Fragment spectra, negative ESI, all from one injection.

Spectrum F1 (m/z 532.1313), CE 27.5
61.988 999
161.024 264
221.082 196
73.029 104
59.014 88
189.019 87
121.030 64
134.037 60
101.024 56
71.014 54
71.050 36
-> Precursor ion composition C21H26NO15-; no structure assigned.
Annotated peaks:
- 59.014 C2H3O2-
- 71.014 C3H3O2-
- 73.029 C3H5O2-
- 101.024 C4H5O3-
- 121.030 C7H5O2-
- 161.024 C9H5O3-
- 221.082 C12H13O4-

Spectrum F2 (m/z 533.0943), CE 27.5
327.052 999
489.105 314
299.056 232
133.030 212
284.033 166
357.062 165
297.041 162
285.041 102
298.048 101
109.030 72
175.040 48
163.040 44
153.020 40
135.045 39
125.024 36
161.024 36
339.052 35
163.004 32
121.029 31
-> Likely formula C24H22O14 ([M-H]-, ion C24H21O14-). (p = 0.98).
Annotated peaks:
- 109.030 C6H5O2-
- 133.030 C8H5O2-
- 153.020 C7H5O4-
- 163.040 C9H7O3-
- 175.040 C10H7O3-
- 284.033 C15H8O6-•
- 285.041 C15H9O6-
- 297.041 C16H9O6-
- 298.048 C16H10O6-•
- 299.056 C16H11O6-
- 327.052 C17H11O7-
- 357.062 C18H13O8-
- 489.105 C23H21O12- (CO2 lost)
Ranked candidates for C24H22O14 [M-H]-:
- O=C(O)CC(=O)OCC1OC(c2c(O)cc3oc(-c4ccc(O)c(O)c4)cc(=O)c3c2O)C(O)C(O)C1O 0.12
- O=C(O)CC(=O)OCC1OC(c2c(O)cc(O)c3c(=O)cc(-c4ccc(O)c(O)c4)oc23)C(O)C(O)C1O (in silico) 0.11
- O=C(O)CC(=O)OC1C(c2c(O)cc(O)c3c(=O)cc(-c4ccc(O)c(O)c4)oc23)OC(CO)C(O)C1O 0.03
- something else 0.74

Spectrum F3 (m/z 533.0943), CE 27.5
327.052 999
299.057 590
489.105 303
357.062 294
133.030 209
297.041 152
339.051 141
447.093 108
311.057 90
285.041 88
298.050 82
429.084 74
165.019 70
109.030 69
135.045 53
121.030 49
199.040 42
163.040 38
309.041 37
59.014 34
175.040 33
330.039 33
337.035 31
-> Likely formula C24H22O14 ([M-H]-, ion C24H21O14-). (p = 0.98).
Annotated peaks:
- 109.030 C6H5O2-
- 121.030 C7H5O2-
- 133.030 C8H5O2-
- 135.045 C8H7O2-
- 165.019 C8H5O4-
- 199.040 C12H7O3-
- 285.041 C15H9O6-
- 297.041 C16H9O6-
- 299.057 C16H11O6-
- 311.057 C17H11O6-
- 327.052 C17H11O7-
- 339.051 C18H11O7-
- 357.062 C18H13O8-
- 429.084 C21H17O10-
- 447.093 C21H19O11- (C3H2O3 lost)
- 489.105 C23H21O12- (CO2 lost)
Ranked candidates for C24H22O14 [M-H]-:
- O=C(O)CC(=O)OCC1OC(c2c(O)cc3oc(-c4ccc(O)c(O)c4)cc(=O)c3c2O)C(O)C(O)C1O 0.12
- O=C(O)CC(=O)OCC1OC(c2c(O)cc(O)c3c(=O)cc(-c4ccc(O)c(O)c4)oc23)C(O)C(O)C1O (in silico) 0.11
- O=C(O)CC(=O)OC1C(c2c(O)cc(O)c3c(=O)cc(-c4ccc(O)c(O)c4)oc23)OC(CO)C(O)C1O 0.03
- something else 0.74

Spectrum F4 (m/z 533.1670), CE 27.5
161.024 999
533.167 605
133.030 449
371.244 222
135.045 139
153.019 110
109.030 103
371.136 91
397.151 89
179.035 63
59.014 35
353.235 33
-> Likely formula C26H30O12 ([M-H]-, ion C26H29O12-). (p = 0.94).
Annotated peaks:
- 109.030 C6H5O2-
- 133.030 C8H5O2-
- 135.045 C8H7O2-
- 153.019 C7H5O4-
- 161.024 C9H5O3-
- 179.035 C9H7O4-
- 371.136 C17H23O9-
- 397.151 C19H25O9-
- 533.167 C26H29O12- (precursor)

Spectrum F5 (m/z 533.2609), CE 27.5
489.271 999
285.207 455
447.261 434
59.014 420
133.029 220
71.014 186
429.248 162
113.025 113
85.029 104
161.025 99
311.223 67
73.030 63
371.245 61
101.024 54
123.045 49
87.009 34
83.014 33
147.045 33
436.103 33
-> Likely formula C25H42O12 ([M-H]-, ion C25H41O12-). (p = 0.93).
Annotated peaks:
- 59.014 C2H3O2-
- 71.014 C3H3O2-
- 73.030 C3H5O2-
- 85.029 C4H5O2-
- 101.024 C4H5O3-
- 113.025 C5H5O3-
- 123.045 C7H7O2-
- 133.029 C8H5O2-
- 161.025 C9H5O3-
- 285.207 C16H29O4-
- 311.223 C18H31O4-
- 371.245 C20H35O6-
- 447.261 C22H39O9- (C3H2O3 lost)
- 489.271 C24H41O10- (CO2 lost)

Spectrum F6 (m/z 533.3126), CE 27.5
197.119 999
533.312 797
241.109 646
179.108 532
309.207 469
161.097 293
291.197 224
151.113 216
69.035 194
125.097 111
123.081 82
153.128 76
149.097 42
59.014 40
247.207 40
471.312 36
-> The ion is C30H45O8-. (p = 0.99).
Annotated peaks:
- 59.014 C2H3O2-
- 69.035 C4H5O-
- 123.081 C8H11O-
- 125.097 C8H13O-
- 149.097 C10H13O-
- 151.113 C10H15O-
- 153.128 C10H17O-
- 161.097 C11H13O-
- 179.108 C11H15O2-
- 197.119 C11H17O3-
- 241.109 C12H17O5-
- 247.207 C17H27O-
- 291.197 C18H27O3-
- 309.207 C18H29O4-
- 533.312 C30H45O8- (precursor)

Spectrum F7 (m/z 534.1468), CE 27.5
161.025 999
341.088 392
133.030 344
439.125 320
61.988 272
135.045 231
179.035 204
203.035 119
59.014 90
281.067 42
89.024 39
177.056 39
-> Level 4: C21H28NO15-.
Annotated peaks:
- 59.014 C2H3O2-
- 133.030 C8H5O2-
- 135.045 C8H7O2-
- 161.025 C9H5O3-
- 179.035 C9H7O4-
- 203.035 C11H7O4-
- 281.067 C13H13O7-
- 341.088 C15H17O9-
- 439.125 C20H23O11- (CH5NO4 lost)

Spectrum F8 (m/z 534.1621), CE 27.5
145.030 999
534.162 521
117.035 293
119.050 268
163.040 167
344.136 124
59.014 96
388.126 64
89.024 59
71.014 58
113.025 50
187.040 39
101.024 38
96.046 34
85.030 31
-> Likely formula C25H29NO12 ([M-H]-, ion C25H28NO12-). (p = 0.94).
Annotated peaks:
- 59.014 C2H3O2-
- 71.014 C3H3O2-
- 89.024 C3H5O3-
- 113.025 C5H5O3-
- 117.035 C8H5O-
- 119.050 C8H7O-
- 145.030 C9H5O2-
- 163.040 C9H7O3-
- 344.136 C15H22NO8-
- 388.126 C16H22NO10-
- 534.162 C25H28NO12- (precursor)

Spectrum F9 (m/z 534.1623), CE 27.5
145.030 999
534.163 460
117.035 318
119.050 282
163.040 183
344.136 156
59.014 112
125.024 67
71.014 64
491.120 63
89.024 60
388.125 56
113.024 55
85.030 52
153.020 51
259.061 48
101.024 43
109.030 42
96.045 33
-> Likely formula C25H29NO12 ([M-H]-, ion C25H28NO12-). (p = 0.93).
Annotated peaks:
- 59.014 C2H3O2-
- 71.014 C3H3O2-
- 85.030 C4H5O2-
- 89.024 C3H5O3-
- 101.024 C4H5O3-
- 109.030 C6H5O2-
- 113.024 C5H5O3-
- 117.035 C8H5O-
- 119.050 C8H7O-
- 125.024 C6H5O3-
- 145.030 C9H5O2-
- 153.020 C7H5O4-
- 163.040 C9H7O3-
- 259.061 C14H11O5-
- 344.136 C15H22NO8-
- 388.125 C16H22NO10-
- 491.120 C23H23O12- (C2H5N lost)
- 534.163 C25H28NO12- (precursor)

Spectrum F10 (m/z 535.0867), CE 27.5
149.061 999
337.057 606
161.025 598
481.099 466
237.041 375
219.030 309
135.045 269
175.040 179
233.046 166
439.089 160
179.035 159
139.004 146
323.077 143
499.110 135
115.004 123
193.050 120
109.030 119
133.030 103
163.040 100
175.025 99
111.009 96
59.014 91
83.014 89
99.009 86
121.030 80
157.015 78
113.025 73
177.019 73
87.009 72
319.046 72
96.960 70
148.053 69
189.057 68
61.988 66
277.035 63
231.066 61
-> Likely formula C21H24O14 ([M+Cl]-, ion C21H24ClO14-). (p = 0.93).
Annotated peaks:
- 59.014 C2H3O2-
- 83.014 C4H3O2-
- 87.009 C3H3O3-
- 99.009 C4H3O3-
- 109.030 C6H5O2-
- 111.009 C5H3O3-
- 113.025 C5H5O3-
- 115.004 C4H3O4-
- 121.030 C7H5O2-
- 133.030 C8H5O2-
- 135.045 C8H7O2-
- 149.061 C9H9O2-
- 157.015 C6H5O5-
- 161.025 C9H5O3-
- 163.040 C9H7O3-
- 175.025 C6H7O6-
- 175.040 C10H7O3-
- 177.019 C9H5O4-
- 179.035 C9H7O4-
- 189.057 C11H9O3-
- 193.050 C10H9O4-
- 219.030 C11H7O5-
- 231.066 C13H11O4-
- 233.046 C12H9O5-
- 237.041 C11H9O6-
- 277.035 C13H9O7-
- 319.046 C15H11O8-
- 323.077 C15H15O8-
- 337.057 C15H13O9-
- 439.089 C19H19O12- (C2H5ClO2 lost)
- 481.099 C21H21O13- (H3ClO lost)
- 499.110 C21H23O14- (HCl lost)

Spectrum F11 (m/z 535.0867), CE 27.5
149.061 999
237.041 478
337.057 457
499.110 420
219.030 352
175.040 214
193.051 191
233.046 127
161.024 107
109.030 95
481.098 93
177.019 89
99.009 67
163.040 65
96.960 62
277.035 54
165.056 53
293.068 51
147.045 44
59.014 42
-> Likely formula C21H24O14 ([M+Cl]-, ion C21H24ClO14-). (p = 0.96).
Annotated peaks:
- 59.014 C2H3O2-
- 99.009 C4H3O3-
- 109.030 C6H5O2-
- 147.045 C9H7O2-
- 149.061 C9H9O2-
- 161.024 C9H5O3-
- 163.040 C9H7O3-
- 165.056 C9H9O3-
- 175.040 C10H7O3-
- 177.019 C9H5O4-
- 193.051 C10H9O4-
- 219.030 C11H7O5-
- 233.046 C12H9O5-
- 237.041 C11H9O6-
- 277.035 C13H9O7-
- 293.068 C14H13O7-
- 337.057 C15H13O9-
- 481.098 C21H21O13- (H3ClO lost)
- 499.110 C21H23O14- (HCl lost)

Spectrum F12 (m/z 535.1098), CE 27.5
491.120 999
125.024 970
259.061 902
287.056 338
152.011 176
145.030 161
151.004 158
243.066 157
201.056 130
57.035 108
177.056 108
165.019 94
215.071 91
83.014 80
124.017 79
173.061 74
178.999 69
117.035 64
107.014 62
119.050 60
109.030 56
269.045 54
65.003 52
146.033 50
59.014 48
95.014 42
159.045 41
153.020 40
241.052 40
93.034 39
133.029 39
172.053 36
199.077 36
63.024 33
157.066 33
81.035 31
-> Likely formula C24H24O14 ([M-H]-, ion C24H23O14-). Class: Flavonoids. (p = 0.98).
Annotated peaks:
- 57.035 C3H5O-
- 59.014 C2H3O2-
- 65.003 C4HO-
- 83.014 C4H3O2-
- 95.014 C5H3O2-
- 109.030 C6H5O2-
- 117.035 C8H5O-
- 119.050 C8H7O-
- 125.024 C6H5O3-
- 145.030 C9H5O2-
- 152.011 C7H4O4-•
- 153.020 C7H5O4-
- 159.045 C10H7O2-
- 165.019 C8H5O4-
- 173.061 C11H9O2-
- 177.056 C10H9O3-
- 201.056 C12H9O3-
- 215.071 C13H11O3-
- 243.066 C14H11O4-
- 259.061 C14H11O5-
- 269.045 C15H9O5-
- 287.056 C15H11O6-
- 491.120 C23H23O12- (CO2 lost)

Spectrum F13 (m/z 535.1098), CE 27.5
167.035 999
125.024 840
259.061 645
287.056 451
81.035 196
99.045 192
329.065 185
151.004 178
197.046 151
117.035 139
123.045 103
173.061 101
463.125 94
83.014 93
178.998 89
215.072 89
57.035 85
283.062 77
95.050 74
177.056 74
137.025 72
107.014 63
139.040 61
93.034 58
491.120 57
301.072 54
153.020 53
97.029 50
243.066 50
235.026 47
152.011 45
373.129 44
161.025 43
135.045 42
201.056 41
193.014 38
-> Likely formula C24H24O14 ([M-H]-, ion C24H23O14-). (p = 0.97).
Annotated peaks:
- 57.035 C3H5O-
- 81.035 C5H5O-
- 83.014 C4H3O2-
- 93.034 C6H5O-
- 95.050 C6H7O-
- 97.029 C5H5O2-
- 99.045 C5H7O2-
- 117.035 C8H5O-
- 123.045 C7H7O2-
- 125.024 C6H5O3-
- 135.045 C8H7O2-
- 137.025 C7H5O3-
- 139.040 C7H7O3-
- 153.020 C7H5O4-
- 161.025 C9H5O3-
- 167.035 C8H7O4-
- 173.061 C11H9O2-
- 177.056 C10H9O3-
- 197.046 C9H9O5-
- 201.056 C12H9O3-
- 215.072 C13H11O3-
- 235.026 C11H7O6-
- 243.066 C14H11O4-
- 259.061 C14H11O5-
- 283.062 C16H11O5-
- 287.056 C15H11O6-
- 301.072 C16H13O6-
- 373.129 C20H21O7-
- 463.125 C22H23O11- (C2O3 lost)
- 491.120 C23H23O12- (CO2 lost)

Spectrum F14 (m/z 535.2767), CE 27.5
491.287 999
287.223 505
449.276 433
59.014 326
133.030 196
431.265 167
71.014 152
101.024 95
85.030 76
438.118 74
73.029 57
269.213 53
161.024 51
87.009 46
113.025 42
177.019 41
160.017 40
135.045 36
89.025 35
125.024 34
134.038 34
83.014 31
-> Likely formula C25H44O12 ([M-H]-, ion C25H43O12-). Class: Fatty Acyls. (p = 0.97).
Annotated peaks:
- 59.014 C2H3O2-
- 71.014 C3H3O2-
- 73.029 C3H5O2-
- 85.030 C4H5O2-
- 87.009 C3H3O3-
- 101.024 C4H5O3-
- 113.025 C5H5O3-
- 133.030 C8H5O2-
- 161.024 C9H5O3-
- 177.019 C9H5O4-
- 269.213 C16H29O3-
- 287.223 C16H31O4-
- 431.265 C22H39O8-
- 449.276 C22H41O9- (C3H2O3 lost)
- 491.287 C24H43O10- (CO2 lost)

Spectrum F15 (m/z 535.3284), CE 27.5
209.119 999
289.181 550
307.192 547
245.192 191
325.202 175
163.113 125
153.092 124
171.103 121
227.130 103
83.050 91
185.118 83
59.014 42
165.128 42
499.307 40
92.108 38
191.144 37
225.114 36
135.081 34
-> Likely formula C30H48O8 ([M-H]-, ion C30H47O8-). (p = 0.95).
Annotated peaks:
- 59.014 C2H3O2-
- 83.050 C5H7O-
- 153.092 C9H13O2-
- 163.113 C11H15O-
- 165.128 C11H17O-
- 171.103 C9H15O3-
- 185.118 C10H17O3-
- 209.119 C12H17O3-
- 227.130 C12H19O4-
- 245.192 C17H25O-
- 289.181 C18H25O3-
- 307.192 C18H27O4-
- 325.202 C18H29O5-
- 499.307 C30H43O6- (2 H2O lost)

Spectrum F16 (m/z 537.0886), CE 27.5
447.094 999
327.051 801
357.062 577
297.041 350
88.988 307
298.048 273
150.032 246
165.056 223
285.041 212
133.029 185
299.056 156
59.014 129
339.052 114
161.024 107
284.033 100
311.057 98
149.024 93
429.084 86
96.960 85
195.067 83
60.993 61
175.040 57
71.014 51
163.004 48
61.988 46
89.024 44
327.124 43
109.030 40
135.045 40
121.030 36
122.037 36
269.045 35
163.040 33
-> Likely formula C23H22O15 ([M-H]-, ion C23H21O15-). (p = 0.78).
Annotated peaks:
- 59.014 C2H3O2-
- 60.993 CHO3-
- 71.014 C3H3O2-
- 88.988 C2HO4-
- 89.024 C3H5O3-
- 109.030 C6H5O2-
- 133.029 C8H5O2-
- 135.045 C8H7O2-
- 149.024 C8H5O3-
- 150.032 C8H6O3-•
- 161.024 C9H5O3-
- 165.056 C9H9O3-
- 175.040 C10H7O3-
- 195.067 C10H11O4-
- 284.033 C15H8O6-•
- 285.041 C15H9O6-
- 297.041 C16H9O6-
- 298.048 C16H10O6-•
- 299.056 C16H11O6-
- 311.057 C17H11O6-
- 327.051 C17H11O7-
- 327.124 C19H19O5-
- 339.052 C18H11O7-
- 357.062 C18H13O8-
- 429.084 C21H17O10-
- 447.094 C21H19O11- (C2H2O4 lost)

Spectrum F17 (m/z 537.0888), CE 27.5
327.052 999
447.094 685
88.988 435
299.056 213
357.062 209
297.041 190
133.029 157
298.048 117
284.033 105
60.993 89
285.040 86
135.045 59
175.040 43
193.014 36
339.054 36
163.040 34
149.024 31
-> Likely formula C23H22O15 ([M-H]-, ion C23H21O15-). (p = 0.79).
Annotated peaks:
- 60.993 CHO3-
- 88.988 C2HO4-
- 133.029 C8H5O2-
- 135.045 C8H7O2-
- 175.040 C10H7O3-
- 284.033 C15H8O6-•
- 285.040 C15H9O6-
- 297.041 C16H9O6-
- 298.048 C16H10O6-•
- 299.056 C16H11O6-
- 327.052 C17H11O7-
- 357.062 C18H13O8-
- 447.094 C21H19O11- (C2H2O4 lost)

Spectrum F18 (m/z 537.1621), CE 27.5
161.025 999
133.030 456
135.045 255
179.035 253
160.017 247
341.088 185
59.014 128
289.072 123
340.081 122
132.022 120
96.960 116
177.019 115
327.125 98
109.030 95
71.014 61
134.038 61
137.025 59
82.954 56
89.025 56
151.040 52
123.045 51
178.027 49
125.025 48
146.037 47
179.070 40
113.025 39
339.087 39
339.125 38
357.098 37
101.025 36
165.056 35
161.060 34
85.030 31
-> Likely formula C25H30O13 ([M-H]-, ion C25H29O13-). (p = 0.83).
Annotated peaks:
- 59.014 C2H3O2-
- 71.014 C3H3O2-
- 89.025 C3H5O3-
- 109.030 C6H5O2-
- 123.045 C7H7O2-
- 125.025 C6H5O3-
- 133.030 C8H5O2-
- 135.045 C8H7O2-
- 137.025 C7H5O3-
- 151.040 C8H7O3-
- 161.025 C9H5O3-
- 177.019 C9H5O4-
- 179.035 C9H7O4-
- 289.072 C15H13O6-
- 327.125 C19H19O5-
- 340.081 C15H16O9-•
- 341.088 C15H17O9-

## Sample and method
Organism listed for the study: Alsophila spinulosa
Instrument: Q Exactive
Study: Reference metabolome of Alsophila spinulosa, several tissues, redundant spectra removed
